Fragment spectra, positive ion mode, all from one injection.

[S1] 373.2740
strong (>30%): 109.1013 [C8H13+] 177.0911 [C11H13O2+] 179.1067 [C11H15O2+] 191.1067 [C12H15O2+] 317.2106 [C20H29O3+ (C4H8 lost)]
medium (5-30%): 81.0701 [C6H9+] 83.0857 [C6H11+] 93.0699 [C7H9+] 95.0856 [C7H11+] 113.0961 [C7H13O+] 121.1012 [C9H13+] 123.0441 [C7H7O2+] 123.1168 [C9H15+] 137.0598 [C8H9O2+] 149.0597 [C9H9O2+] 163.0754 [C10H11O2+] 165.1639 [C12H21+] 175.0751 [C11H11O2+] 189.0911 [C12H13O2+] 203.1068 [C13H15O2+] 217.1223 [C14H17O2+] 229.1230 [C15H17O2+] 233.1540 [C15H21O2+] 243.1376 [C16H19O2+] 247.1690 [C16H23O2+] 261.1122 299.1997 [C20H27O2+ (C4H10O lost)] 373.2744 [precursor]
weak (<5%): 151.0757 [C9H11O2+] 161.0598 [C10H9O2+] 177.1636 [C13H21+] 187.0754 [C12H11O2+] 205.1229 [C13H17O2+]
Call: The ion is C24H37O3+. Eluted at 12.2 min.

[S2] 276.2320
strong (>30%): 99.0805 [C6H11O+] 276.2320 [precursor]
medium (5-30%): 79.0545 [C6H7+] 81.0701 [C6H9+] 93.0700 [C7H9+] 95.0855 [C7H11+] 105.0699 [C8H9+] 107.0856 [C8H11+] 138.1277 [C9H16N+] 145.1013 [C11H13+] 235.1692
weak (<5%): 91.0542 [C7H7+] 109.1014 [C8H13+] 121.1012 [C9H13+] 142.1588 [C9H20N+] 153.1278 [C10H17O+] 258.2209 [C18H28N+ (H2O lost)]
Call: The ion is C18H30NO+. Eluted at 12.2 min.

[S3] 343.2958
strong (>30%): 75.0555 [C2H7N2O+] 280.2631 [C18H34NO+ (CH5NO2 lost)] 298.2734 [C18H36NO2+ (CH3NO lost)] 326.2687 [C19H36NO3+ (NH3 lost)]
medium (5-30%): 81.0700 [C6H9+] 83.0856 [C6H11+] 95.0855 [C7H11+] 97.1012 [C7H13+] 100.0393 [C4H6NO2+] 109.1012 [C8H13+] 111.1168 [C8H15+] 121.1011 [C9H13+] 123.1168 [C9H15+] 135.1168 [C10H15+] 137.1324 [C10H17+] 149.1325 [C11H17+] 163.0757 [C10H11O2+] 184.0733 224.2010 [C14H26NO+] 233.2264 [C17H29+] 241.1223 251.2368 [C17H31O+ (C2H8N2O2 lost)] 264.2687 [C18H34N+ (CH5NO3 lost)] 297.1843 308.2578 [C19H34NO2+ (H2O + NH3 lost)]
weak (<5%): 85.1013 [C6H13+] 105.0335 [C7H5O+] 107.0855 [C8H11+] 163.1481 [C12H19+]
Call: The ion is C19H39N2O3+. Eluted at 12.2 min.

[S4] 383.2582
strong (>30%): 297.1844 [C20H25O2+ (C5H10O lost)]
medium (5-30%): 109.1012 [C8H13+] 149.1326 [C11H17+] 167.1431 [C11H19O+] 195.1380 [C12H19O2+] 213.1275 [C15H17O+] 241.1223 [C16H17O2+] 383.2583 [precursor]
weak (<5%): 139.0753 [C8H11O2+] 151.1482 [C11H19+] 201.1273 [C14H17O+] 269.1898 [C19H25O+]
Call: The ion is C25H35O3+. Eluted at 12.3 min.

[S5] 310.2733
strong (>30%): 81.0700 [C6H9+] 83.0856 [C6H11+] 93.0699 [C7H9+] 95.0855 [C7H11+] 97.1012 [C7H13+] 107.0855 [C8H11+] 109.1012 [C8H13+] 121.1012 [C9H13+] 135.1167 [C10H15+] 149.1325 [C11H17+] 275.2365 [C19H31O+ (H2O + NH3 lost)] 293.2469 [C19H33O2+ (NH3 lost)]
medium (5-30%): 79.0544 [C6H7+] 85.1013 [C6H13+] 97.0648 [C6H9O+] 100.0757 [C5H10NO+] 111.0805 [C7H11O+] 111.1168 [C8H15+] 114.0913 [C6H12NO+] 123.1168 [C9H15+] 125.0960 [C8H13O+] 128.1069 [C7H14NO+] 137.1325 [C10H17+] 139.1117 [C9H15O+] 163.1482 [C12H19+] 177.1638 [C13H21+] 181.1586 [C12H21O+] 191.1793 [C14H23+] 247.2418 [C18H31+ (CH5NO2 lost)] 257.2263 [C19H29+ (2 H2O + NH3 lost)] 264.2319 [C17H30NO+ (C2H6O lost)] 275.2726 292.2265 292.2630 [C19H34NO+ (H2O lost)] 293.2830 310.2734 [precursor]
Call: The ion is C19H36NO2+. Eluted at 12.3 min.
